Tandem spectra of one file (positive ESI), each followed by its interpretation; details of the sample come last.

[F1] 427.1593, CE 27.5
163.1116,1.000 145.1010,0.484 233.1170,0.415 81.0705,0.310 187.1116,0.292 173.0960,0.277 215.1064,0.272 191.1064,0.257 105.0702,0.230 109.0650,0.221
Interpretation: Level 4: C20H26O10 | [M+H]+.
Fragment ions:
  81.0705 C6H9+
  105.0702 C8H9+
  109.0650 C7H9O+
  145.1010 C11H13+
  163.1116 C11H15O+
  173.0960 C12H13O+
  187.1116 C13H15O+
  191.1064 C12H15O2+
  215.1064 C14H15O2+
  233.1170 C14H17O3+

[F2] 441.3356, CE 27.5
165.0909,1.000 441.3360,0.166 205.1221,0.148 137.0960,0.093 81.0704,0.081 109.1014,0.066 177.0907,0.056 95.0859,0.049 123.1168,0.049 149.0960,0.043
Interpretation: Composition C29H45O3+; not identified further. Likely class: Prenol lipids. Estimated probability 1.00.
Fragment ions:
  81.0704 C6H9+
  95.0859 C7H11+
  109.1014 C8H13+
  123.1168 C9H15+
  137.0960 C9H13O+
  149.0960 C10H13O+
  165.0909 C10H13O2+
  177.0907 C11H13O2+
  205.1221 C13H17O2+
  441.3360 C29H45O3+ precursor

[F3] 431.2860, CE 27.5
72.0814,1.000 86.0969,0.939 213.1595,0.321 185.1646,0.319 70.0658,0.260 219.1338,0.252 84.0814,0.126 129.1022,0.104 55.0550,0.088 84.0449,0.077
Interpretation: C20H39N4O6+; most likely C20H38N4O6 as [M+H]+. No structure assigned. Estimated probability 0.95.
Fragment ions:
  55.0550 C4H7+
  70.0658 C4H8N+
  72.0814 C4H10N+
  84.0449 C4H6NO+
  84.0814 C5H10N+
  86.0969 C5H12N+
  129.1022 C6H13N2O+
  185.1646 C10H21N2O+
  213.1595 C11H21N2O2+
  219.1338 C9H19N2O4+

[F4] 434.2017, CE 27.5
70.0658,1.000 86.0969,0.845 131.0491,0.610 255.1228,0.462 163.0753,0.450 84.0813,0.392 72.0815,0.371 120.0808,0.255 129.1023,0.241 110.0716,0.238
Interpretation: Composition C19H32NO10+; not identified further. Estimated probability 1.00.
Fragment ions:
  131.0491 C9H7O+
  163.0753 C10H11O2+
  255.1228 C13H19O5+

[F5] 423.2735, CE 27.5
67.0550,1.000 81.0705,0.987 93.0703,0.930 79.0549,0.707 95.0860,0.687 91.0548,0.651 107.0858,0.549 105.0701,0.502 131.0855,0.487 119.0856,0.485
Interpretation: Composition C24H39O6+; not identified further. Estimated probability 0.99.
Fragment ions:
  67.0550 C5H7+
  79.0549 C6H7+
  81.0705 C6H9+
  91.0548 C7H7+
  93.0703 C7H9+
  95.0860 C7H11+
  105.0701 C8H9+
  107.0858 C8H11+
  119.0856 C9H11+
  131.0855 C10H11+

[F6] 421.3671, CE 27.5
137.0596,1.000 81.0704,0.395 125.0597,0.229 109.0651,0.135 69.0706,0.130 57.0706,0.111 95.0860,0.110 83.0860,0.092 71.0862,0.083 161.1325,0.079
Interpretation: Composition C27H49O3+; not identified further. Likely class: Prenol lipids. Estimated probability 1.00.
Fragment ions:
  57.0706 C4H9+
  69.0706 C5H9+
  71.0862 C5H11+
  81.0704 C6H9+
  83.0860 C6H11+
  95.0860 C7H11+
  109.0651 C7H9O+
  125.0597 C7H9O2+
  137.0596 C8H9O2+
  161.1325 C12H17+

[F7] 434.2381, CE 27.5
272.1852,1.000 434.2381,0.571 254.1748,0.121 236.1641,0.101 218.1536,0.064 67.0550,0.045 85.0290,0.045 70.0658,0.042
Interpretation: Composition C20H36NO9+; not identified further. Estimated probability 0.96.
Fragment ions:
  67.0550 C5H7+
  70.0658 C4H8N+
  85.0290 C4H5O2+
  218.1536 C14H20NO+
  236.1641 C14H22NO2+
  254.1748 C14H24NO3+
  272.1852 C14H26NO4+
  434.2381 C20H36NO9+ precursor

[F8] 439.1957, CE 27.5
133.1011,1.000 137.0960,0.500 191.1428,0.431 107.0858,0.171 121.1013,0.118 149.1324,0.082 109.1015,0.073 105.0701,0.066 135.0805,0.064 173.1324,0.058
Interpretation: Composition C22H31O9+; not identified further. Estimated probability 0.94.
Fragment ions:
  105.0701 C8H9+
  107.0858 C8H11+
  109.1015 C8H13+
  121.1013 C9H13+
  133.1011 C10H13+
  135.0805 C9H11O+
  137.0960 C9H13O+
  149.1324 C11H17+
  173.1324 C13H17+
  191.1428 C13H19O+

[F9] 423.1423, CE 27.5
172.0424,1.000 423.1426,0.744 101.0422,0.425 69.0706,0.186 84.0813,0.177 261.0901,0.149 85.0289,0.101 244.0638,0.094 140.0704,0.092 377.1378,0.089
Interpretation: C16H27N2O9S+; most likely C16H26N2O9S as [M+H]+. No structure assigned. Estimated probability 0.91.
Fragment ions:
  69.0706 C5H9+
  84.0813 C5H10N+
  85.0289 C4H5O2+
  101.0422 C5H9S+
  140.0704 C7H10NO2+
  172.0424 C7H10NO2S+
  244.0638 C10H14NO4S+
  261.0901 C10H17N2O4S+
  377.1378 C15H25N2O7S+ (CH2O2 lost)
  423.1426 C16H27N2O9S+ precursor

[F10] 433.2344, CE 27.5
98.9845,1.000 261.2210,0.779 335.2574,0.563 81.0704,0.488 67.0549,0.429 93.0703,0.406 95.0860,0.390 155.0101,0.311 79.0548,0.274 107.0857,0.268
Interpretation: C21H38O7P+; most likely C21H37O7P as [M+H]+. No structure assigned. Likely class: Glycerophospholipids. Estimated probability 0.92.
Fragment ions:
  67.0549 C5H7+
  79.0548 C6H7+
  81.0704 C6H9+
  93.0703 C7H9+
  95.0860 C7H11+
  98.9845 H4O4P+
  107.0857 C8H11+
  155.0101 C3H8O5P+
  261.2210 C18H29O+
  335.2574 C21H35O3+ (H3PO4 lost)

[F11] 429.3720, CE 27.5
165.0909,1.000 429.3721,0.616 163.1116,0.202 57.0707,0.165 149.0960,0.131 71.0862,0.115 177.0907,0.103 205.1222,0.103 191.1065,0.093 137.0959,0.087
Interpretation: Composition C29H49O2+; not identified further. Likely class: Prenol lipids. Estimated probability 0.99.
Candidates, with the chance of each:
  Cc1c(C)c2c(c(C)c1O)C=CC(C)(CCCC(C)CCCC(C)CCCC(C)C)O2 as [M+H]+, p=12%
  Tocopherylquinone, CC1=C(C)C(=O)C(CCC(C)(O)CCCC(C)CCCC(C)CCCC(C)C)=C(C)C1=O as [M+H-H2O]+, p=9%
  Cc1c(C)c2c(c(C)c1O)CCC(C)(CCCC(C)CCCC(C)CCCC(C)(C)O)O2 as [M+H-H2O]+, p=4%
  13-hydroxy-alpha-tocopherol, Cc1c(C)c2c(c(C)c1O)CCC(C)(CCCC(C)CCCC(C)CCCC(C)CO)O2 as [M+H-H2O]+, p=3%
  not listed, p=72%
Fragment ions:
  57.0707 C4H9+
  71.0862 C5H11+
  137.0959 C9H13O+
  149.0960 C10H13O+
  163.1116 C11H15O+
  165.0909 C10H13O2+
  177.0907 C11H13O2+
  191.1065 C12H15O2+
  205.1222 C13H17O2+
  429.3721 C29H49O2+ precursor

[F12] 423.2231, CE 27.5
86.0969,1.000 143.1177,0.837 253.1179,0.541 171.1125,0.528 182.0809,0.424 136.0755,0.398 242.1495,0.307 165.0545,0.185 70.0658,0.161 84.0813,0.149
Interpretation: C20H31N4O6+; most likely C20H30N4O6 as [M+H]+. No structure assigned. Estimated probability 0.97.
Fragment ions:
  70.0658 C4H8N+
  84.0813 C5H10N+
  86.0969 C5H12N+
  136.0755 C8H10NO+
  143.1177 C7H15N2O+
  165.0545 C9H9O3+
  171.1125 C8H15N2O2+
  182.0809 C9H12NO3+
  242.1495 C11H20N3O3+
  253.1179 C12H17N2O4+

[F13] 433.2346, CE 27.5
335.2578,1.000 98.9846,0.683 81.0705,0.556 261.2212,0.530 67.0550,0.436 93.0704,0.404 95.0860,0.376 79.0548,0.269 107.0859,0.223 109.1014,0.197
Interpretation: C21H38O7P+; most likely C21H37O7P as [M+H]+. No structure assigned. Likely class: Glycerophospholipids. Estimated probability 0.92.
Fragment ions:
  67.0550 C5H7+
  79.0548 C6H7+
  81.0705 C6H9+
  93.0704 C7H9+
  95.0860 C7H11+
  98.9846 H4O4P+
  107.0859 C8H11+
  109.1014 C8H13+
  261.2212 C18H29O+
  335.2578 C21H35O3+ (H3PO4 lost)

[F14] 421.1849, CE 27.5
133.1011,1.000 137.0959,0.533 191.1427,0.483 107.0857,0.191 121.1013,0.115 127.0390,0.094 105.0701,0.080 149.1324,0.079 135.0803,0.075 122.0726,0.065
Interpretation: Composition C22H29O8+; not identified further. Estimated probability 0.93.
Fragment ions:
  105.0701 C8H9+
  107.0857 C8H11+
  121.1013 C9H13+
  127.0390 C6H7O3+
  133.1011 C10H13+
  135.0803 C9H11O+
  137.0959 C9H13O+
  149.1324 C11H17+
  191.1427 C13H19O+

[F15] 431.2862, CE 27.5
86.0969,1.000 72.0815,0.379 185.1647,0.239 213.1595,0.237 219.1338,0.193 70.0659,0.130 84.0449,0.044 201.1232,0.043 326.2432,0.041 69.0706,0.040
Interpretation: C20H39N4O6+; most likely C20H38N4O6 as [M+H]+. No structure assigned. Likely class: Polypeptides. Estimated probability 0.98.
Fragment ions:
  69.0706 C5H9+
  70.0659 C4H8N+
  72.0815 C4H10N+
  84.0449 C4H6NO+
  86.0969 C5H12N+
  185.1647 C10H21N2O+
  201.1232 C9H17N2O3+
  213.1595 C11H21N2O2+
  219.1338 C9H19N2O4+
  326.2432 C17H32N3O3+

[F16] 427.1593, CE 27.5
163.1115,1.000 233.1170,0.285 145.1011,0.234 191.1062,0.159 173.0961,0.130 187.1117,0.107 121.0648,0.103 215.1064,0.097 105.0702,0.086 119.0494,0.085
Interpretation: Composition C20H27O10+; not identified further. Estimated probability 0.99.
Fragment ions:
  105.0702 C8H9+
  119.0494 C8H7O+
  121.0648 C8H9O+
  145.1011 C11H13+
  163.1115 C11H15O+
  173.0961 C12H13O+
  187.1117 C13H15O+
  191.1062 C12H15O2+
  215.1064 C14H15O2+
  233.1170 C14H17O3+

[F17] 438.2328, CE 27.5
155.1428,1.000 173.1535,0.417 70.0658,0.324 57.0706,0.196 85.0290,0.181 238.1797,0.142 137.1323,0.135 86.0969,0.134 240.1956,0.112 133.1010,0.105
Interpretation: Composition C19H36NO10+; not identified further. Estimated probability 0.98.
Fragment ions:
  57.0706 C4H9+
  85.0290 C4H5O2+
  133.1010 C10H13+
  137.1323 C10H17+
  155.1428 C10H19O+
  173.1535 C10H21O2+
  238.1797 C14H24NO2+
  240.1956 C14H26NO2+

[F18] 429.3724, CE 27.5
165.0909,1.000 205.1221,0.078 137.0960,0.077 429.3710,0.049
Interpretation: Composition C29H49O2+; not identified further. Estimated probability 0.99.
Fragment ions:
  137.0960 C9H13O+
  165.0909 C10H13O2+
  205.1221 C13H17O2+
  429.3710 C29H49O2+ precursor

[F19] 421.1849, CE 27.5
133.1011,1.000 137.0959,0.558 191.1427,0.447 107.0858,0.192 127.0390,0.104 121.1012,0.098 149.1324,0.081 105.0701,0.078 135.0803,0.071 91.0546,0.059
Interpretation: Composition C22H29O8+; not identified further. Estimated probability 0.93.
Fragment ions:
  91.0546 C7H7+
  105.0701 C8H9+
  107.0858 C8H11+
  121.1012 C9H13+
  127.0390 C6H7O3+
  133.1011 C10H13+
  135.0803 C9H11O+
  137.0959 C9H13O+
  149.1324 C11H17+
  191.1427 C13H19O+

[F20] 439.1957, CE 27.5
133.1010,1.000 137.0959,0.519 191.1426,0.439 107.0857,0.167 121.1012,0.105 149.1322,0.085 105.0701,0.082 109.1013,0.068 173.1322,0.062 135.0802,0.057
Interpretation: Composition C22H31O9+; not identified further. Estimated probability 0.94.
Fragment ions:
  105.0701 C8H9+
  107.0857 C8H11+
  109.1013 C8H13+
  121.1012 C9H13+
  133.1010 C10H13+
  135.0802 C9H11O+
  137.0959 C9H13O+
  149.1322 C11H17+
  173.1322 C13H17+
  191.1426 C13H19O+

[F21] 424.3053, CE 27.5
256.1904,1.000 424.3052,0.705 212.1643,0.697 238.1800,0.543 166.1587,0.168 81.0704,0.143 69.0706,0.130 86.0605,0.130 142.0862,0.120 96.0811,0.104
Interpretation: Ion formula probably C24H42NO5+. Estimated probability 0.81.
Fragment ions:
  69.0706 C5H9+
  81.0704 C6H9+
  86.0605 C4H8NO+
  96.0811 C6H10N+
  142.0862 C7H12NO2+
  166.1587 C11H20N+
  212.1643 C12H22NO2+
  238.1800 C14H24NO2+
  256.1904 C14H26NO3+
  424.3052 C24H42NO5+ precursor

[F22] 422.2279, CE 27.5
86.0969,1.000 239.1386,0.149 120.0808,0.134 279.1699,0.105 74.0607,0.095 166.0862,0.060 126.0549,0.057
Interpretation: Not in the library, but it fragments like 2-[(2R)-2-[(2R)-2-formamido-4-(methylsulfanyl)butanamido]-4-methylpentanamido]-3-phenylpropanoic acid (CSCCC(NC=O)C(=O)NC(CC(C)C)C(=O)NC(Cc1ccccc1)C(=O)O) offset by -15.9772 = +O -S. Likely C21H31N3O6, observed as [M+H]+. The formula is firmer than the structure.
Fragment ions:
  86.0969 C5H12N+
  120.0808 C8H10N+
  166.0862 C9H12NO2+
  239.1386 C12H19N2O3+
  279.1699 C15H23N2O3+

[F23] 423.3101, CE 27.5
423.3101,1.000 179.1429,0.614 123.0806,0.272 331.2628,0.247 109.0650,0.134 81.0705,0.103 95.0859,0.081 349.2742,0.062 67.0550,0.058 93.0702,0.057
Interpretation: C25H43O5+; most likely C25H42O5 as [M+H]+. No structure assigned. Estimated probability 0.83.
Candidates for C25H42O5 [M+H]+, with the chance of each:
  CCCCCc1oc(C=CCCCCCCCCC(=O)OCC(O)CO)c(C)c1C (in silico), p=16%
  not listed, p=84%
Fragment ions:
  67.0550 C5H7+
  81.0705 C6H9+
  93.0702 C7H9+
  95.0859 C7H11+
  109.0650 C7H9O+
  123.0806 C8H11O+
  179.1429 C12H19O+
  331.2628 C22H35O2+ (C3H8O3 lost)
  349.2742 C22H37O3+ (C3H6O2 lost)
  423.3101 C25H43O5+ precursor

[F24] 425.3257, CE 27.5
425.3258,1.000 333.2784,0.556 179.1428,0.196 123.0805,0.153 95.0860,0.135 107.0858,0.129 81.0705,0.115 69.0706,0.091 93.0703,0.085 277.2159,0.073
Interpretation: C25H45O5+; most likely C25H44O5 as [M+H]+. No structure assigned. Likely class: Fatty Acyls. Estimated probability 0.82.
Candidates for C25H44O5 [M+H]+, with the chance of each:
  CCCCCc1oc(CCCCCCCCCCC(=O)OCC(O)CO)c(C)c1C (in silico), p=8%
  CCCCCc1oc(CCCCCCCCCCC(=O)OC(CO)CO)c(C)c1C (in silico), p=3%
  not listed, p=89%
Fragment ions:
  69.0706 C5H9+
  81.0705 C6H9+
  93.0703 C7H9+
  95.0860 C7H11+
  107.0858 C8H11+
  123.0805 C8H11O+
  179.1428 C12H19O+
  277.2159 C18H29O2+
  333.2784 C22H37O2+ (C3H8O3 lost)
  425.3258 C25H45O5+ precursor

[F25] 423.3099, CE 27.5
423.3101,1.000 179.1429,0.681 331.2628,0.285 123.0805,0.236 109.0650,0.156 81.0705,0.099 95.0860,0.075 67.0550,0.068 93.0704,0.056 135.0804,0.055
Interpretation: C25H43O5+; most likely C25H42O5 as [M+H]+. No structure assigned. Estimated probability 0.83.
Candidates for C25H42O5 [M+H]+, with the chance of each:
  CCCCCc1oc(C=CCCCCCCCCC(=O)OCC(O)CO)c(C)c1C (in silico), p=16%
  not listed, p=84%
Fragment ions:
  67.0550 C5H7+
  81.0705 C6H9+
  93.0704 C7H9+
  95.0860 C7H11+
  109.0650 C7H9O+
  123.0805 C8H11O+
  135.0804 C9H11O+
  179.1429 C12H19O+
  331.2628 C22H35O2+ (C3H8O3 lost)
  423.3101 C25H43O5+ precursor

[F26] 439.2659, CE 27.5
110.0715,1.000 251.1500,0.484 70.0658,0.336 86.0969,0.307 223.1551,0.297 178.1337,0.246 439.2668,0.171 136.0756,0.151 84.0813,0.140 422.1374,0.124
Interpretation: C20H35N6O5+; most likely C20H34N6O5 as [M+H]+. No structure assigned. Likely class: Polypeptides. Estimated probability 0.96.
Fragment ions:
  70.0658 C4H8N+
  84.0813 C5H10N+
  86.0969 C5H12N+
  110.0715 C5H8N3+
  136.0756 C8H10NO+
  178.1337 C10H16N3+
  251.1500 C12H19N4O2+
  439.2668 C20H35N6O5+ precursor

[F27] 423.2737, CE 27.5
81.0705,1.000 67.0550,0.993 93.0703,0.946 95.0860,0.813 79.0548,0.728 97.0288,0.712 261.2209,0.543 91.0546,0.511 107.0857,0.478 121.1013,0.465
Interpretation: Composition C24H39O6+; not identified further. Estimated probability 0.99.
Fragment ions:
  67.0550 C5H7+
  79.0548 C6H7+
  81.0705 C6H9+
  91.0546 C7H7+
  93.0703 C7H9+
  95.0860 C7H11+
  97.0288 C5H5O2+
  107.0857 C8H11+
  121.1013 C9H13+
  261.2209 C18H29O+

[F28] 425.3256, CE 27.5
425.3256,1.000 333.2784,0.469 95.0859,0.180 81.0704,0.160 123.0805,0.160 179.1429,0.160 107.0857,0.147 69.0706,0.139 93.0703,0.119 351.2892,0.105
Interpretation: C25H45O5+; most likely C25H44O5 as [M+H]+. No structure assigned. Likely class: Fatty Acyls. Estimated probability 0.82.
Candidates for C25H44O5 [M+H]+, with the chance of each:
  CCCCCc1oc(CCCCCCCCCCC(=O)OCC(O)CO)c(C)c1C (in silico), p=8%
  CCCCCc1oc(CCCCCCCCCCC(=O)OC(CO)CO)c(C)c1C (in silico), p=3%
  not listed, p=89%
Fragment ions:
  69.0706 C5H9+
  81.0704 C6H9+
  93.0703 C7H9+
  95.0859 C7H11+
  107.0857 C8H11+
  123.0805 C8H11O+
  179.1429 C12H19O+
  333.2784 C22H37O2+ (C3H8O3 lost)
  351.2892 C22H39O3+ (C3H6O2 lost)
  425.3256 C25H45O5+ precursor

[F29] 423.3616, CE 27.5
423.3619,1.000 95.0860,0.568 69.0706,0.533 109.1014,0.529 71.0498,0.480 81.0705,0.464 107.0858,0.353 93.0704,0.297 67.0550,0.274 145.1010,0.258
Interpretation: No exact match. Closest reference: Protopanaxadiol, CC(C)=CCCC(C)(O)C1CCC2(C)C1C(O)CC1C3(C)CCC(O)C(C)(C)C3CCC12C ([M+H-2H2O]+ 425.3778), shifted by -2.0157 (-H2). That gives C30H47O+. The formula is firmer than the structure.
Fragment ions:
  67.0550 C5H7+
  69.0706 C5H9+
  81.0705 C6H9+
  93.0704 C7H9+
  95.0860 C7H11+
  107.0858 C8H11+
  109.1014 C8H13+
  145.1010 C11H13+
  423.3619 C30H47O+ precursor

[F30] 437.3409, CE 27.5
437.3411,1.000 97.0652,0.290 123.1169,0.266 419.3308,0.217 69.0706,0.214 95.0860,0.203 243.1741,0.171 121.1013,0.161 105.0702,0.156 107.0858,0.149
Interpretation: Composition C30H45O2+; not identified further. Estimated probability 1.00.
Fragment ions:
  69.0706 C5H9+
  95.0860 C7H11+
  97.0652 C6H9O+
  105.0702 C8H9+
  107.0858 C8H11+
  121.1013 C9H13+
  123.1169 C9H15+
  243.1741 C17H23O+
  419.3308 C30H43O+ (H2O lost)
  437.3411 C30H45O2+ precursor

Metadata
Species named by the depositors: Carica papaya
Mass spectrometer: Q Exactive
Study: Reference metabolome of Carica papaya, several tissues, redundant spectra removed
